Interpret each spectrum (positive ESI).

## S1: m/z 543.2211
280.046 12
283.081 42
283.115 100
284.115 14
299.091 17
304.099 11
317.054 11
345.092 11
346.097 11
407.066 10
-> Ion formula C28H32N4NaO6+; adduct and structure open. This ion alone may not settle the call. Estimated probability 0.97. Retention 1.6 min.

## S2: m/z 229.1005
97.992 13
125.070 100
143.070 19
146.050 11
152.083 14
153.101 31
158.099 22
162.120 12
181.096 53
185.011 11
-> Ion C10H17N2O2S+, likely [M+H]+ of C10H16N2O2S; structure open. Estimated probability 0.93. Retention 2.0 min.
Candidates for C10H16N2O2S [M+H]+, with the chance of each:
0.41 cyclo(methionylpropyl), CSCCC1NC(=O)C2CCCN2C1=O
0.59 none of these
Peak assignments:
125.070: C6H9N2O+
153.101: C8H13N2O+ loss of C2H4OS
158.099: C8H16NS+ loss of C2HNO2
181.096: C9H13N2O2+ loss of CH4S

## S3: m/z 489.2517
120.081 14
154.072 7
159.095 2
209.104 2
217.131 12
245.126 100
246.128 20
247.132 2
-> Ion formula C28H33N4O4+; adduct and structure open. Class: Carboxylic acids and derivatives. Estimated probability 0.98. Retention 3.1 min.
Peak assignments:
120.081: C8H10N+
245.126: C9H17N4O4+

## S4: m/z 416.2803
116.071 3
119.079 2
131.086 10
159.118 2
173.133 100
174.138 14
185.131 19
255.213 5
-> Ion formula C25H38NO4+; adduct and structure open. Estimated probability 0.92. Retention 5.2 min.
Peak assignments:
131.086: C10H11+
173.133: C13H17+
185.131: C14H17+

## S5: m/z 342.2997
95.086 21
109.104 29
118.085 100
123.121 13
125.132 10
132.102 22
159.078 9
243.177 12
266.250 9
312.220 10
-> Ion C20H40NO3+, likely [M+H]+ of C20H39NO3; structure open. Class: Carboxylic acids and derivatives. Estimated probability 0.96. Retention 7.2 min.
Candidates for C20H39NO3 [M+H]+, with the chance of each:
0.04 Val-C15:0, CCCCCCCCCCCCCCC(=O)NC(C(=O)O)C(C)C (in silico)
0.04 2-(pentadecanoylamino)pentanoic acid, CCCCCCCCCCCCCCC(=O)NC(CCC)C(=O)O
0.92 none of these
Peak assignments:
95.086: C7H11+
118.085: C5H12NO2+
125.132: C9H17+
132.102: C6H14NO2+

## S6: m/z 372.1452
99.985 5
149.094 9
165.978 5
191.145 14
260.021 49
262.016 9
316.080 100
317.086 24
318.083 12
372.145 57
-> Ion C21H26NOS2+, likely [M+H]+ of C21H25NOS2; structure open. Estimated probability 0.90. Retention 7.6 min.
Candidates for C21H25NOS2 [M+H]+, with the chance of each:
0.19 CC(C)(C)c1cc(Sc2nc3ccccc3s2)cc(C(C)(C)C)c1O (in silico)
0.04 CC(C)(C)c1cc(Sc2nc3ccccc3s2)c(O)c(C(C)(C)C)c1 (in silico)
0.77 none of these
Peak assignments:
99.985: C3H2NOS+
165.978: C7H4NS2+
260.021: C13H10NOS2+
316.080: C17H18NOS2+ loss of C4H8
372.145: precursor

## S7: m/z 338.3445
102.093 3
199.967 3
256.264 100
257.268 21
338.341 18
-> Ion C22H44NO+, likely [M+H]+ of C22H43NO; structure open. Class: Fatty Acyls. Estimated probability 0.99. Retention 8.3 min.
Candidates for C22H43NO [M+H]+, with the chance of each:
0.53 N-cyclohexylhexadecanamide, CCCCCCCCCCCCCCCC(=O)NC1CCCCC1
0.47 none of these
Peak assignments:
256.264: C16H34NO+ loss of C6H10
338.341: precursor

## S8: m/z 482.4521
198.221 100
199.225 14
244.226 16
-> Ion formula C30H60NO3+; adduct and structure open. Estimated probability 0.94. Retention 9.4 min.
Peak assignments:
198.221: C13H28N+
244.226: C14H30NO2+

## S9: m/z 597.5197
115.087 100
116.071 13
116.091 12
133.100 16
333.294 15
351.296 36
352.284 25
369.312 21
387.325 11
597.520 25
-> Ion C35H69N2O5+, likely [M+H]+ of C35H68N2O5; structure open. Estimated probability 0.96. Retention 10.9 min.
Candidates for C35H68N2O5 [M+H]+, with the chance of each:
0.16 CCCCCCCCCCCCCC(=O)OC(CCCCCCCCCCCCC)CC(=O)NC(CCCN)C(=O)O (in silico)
0.84 none of these
Peak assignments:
115.087: C5H11N2O+
116.071: C5H10NO2+
133.100: C10H13+
352.284: C21H38NO3+
369.312: C21H41N2O3+
597.520: precursor

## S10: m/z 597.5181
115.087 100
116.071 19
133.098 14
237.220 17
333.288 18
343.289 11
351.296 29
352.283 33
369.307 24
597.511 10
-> Ion C35H69N2O5+, likely [M+H]+ of C35H68N2O5; structure open. Class: Carboxylic acids and derivatives. Estimated probability 0.97. Retention 11.9 min.
Candidates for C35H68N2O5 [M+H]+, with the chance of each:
0.16 CCCCCCCCCCCCCC(=O)OC(CCCCCCCCCCCCC)CC(=O)NC(CCCN)C(=O)O (in silico)
0.84 none of these
Peak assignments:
115.087: C5H11N2O+
116.071: C5H10NO2+
133.098: C5H13N2O2+
237.220: C16H29O+
352.283: C21H38NO3+

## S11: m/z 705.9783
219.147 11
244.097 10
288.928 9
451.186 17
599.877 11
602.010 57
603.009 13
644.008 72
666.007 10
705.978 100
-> Ion C19H22FKNO20S2+; neutral C19H22FNO20S2, RDBE 9; structure open. Retention 13.8 min.
Peak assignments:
666.007: C19H21FNO20S2+ loss of HK
705.978: precursor

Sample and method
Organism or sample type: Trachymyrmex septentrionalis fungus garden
Mass spectrometer: maXis
Preparation in this study: Fungus garden extracted with DCM:MeOH 2:1; UPLC on Kinetex 1.7 um C18 column (50x2.1 mm) with maXis Q-TOF (Bruker) ESI MS/MS.
Study design: Fungus gardens of the ant Trachymyrmex septentrionalis were extracted and profiled by LC-MS/MS for metabolomics. Samples are numbered fungus garden extracts with no explicit treatment groups, alongside methanol blanks and standard mixes.
Extract: DCM:MeOH 2:1
Method: C18 UHPLC, maXis Q-TOF ESI
Material: fungus garden
Study: 20180213 NSF FGA metadata MassIVE
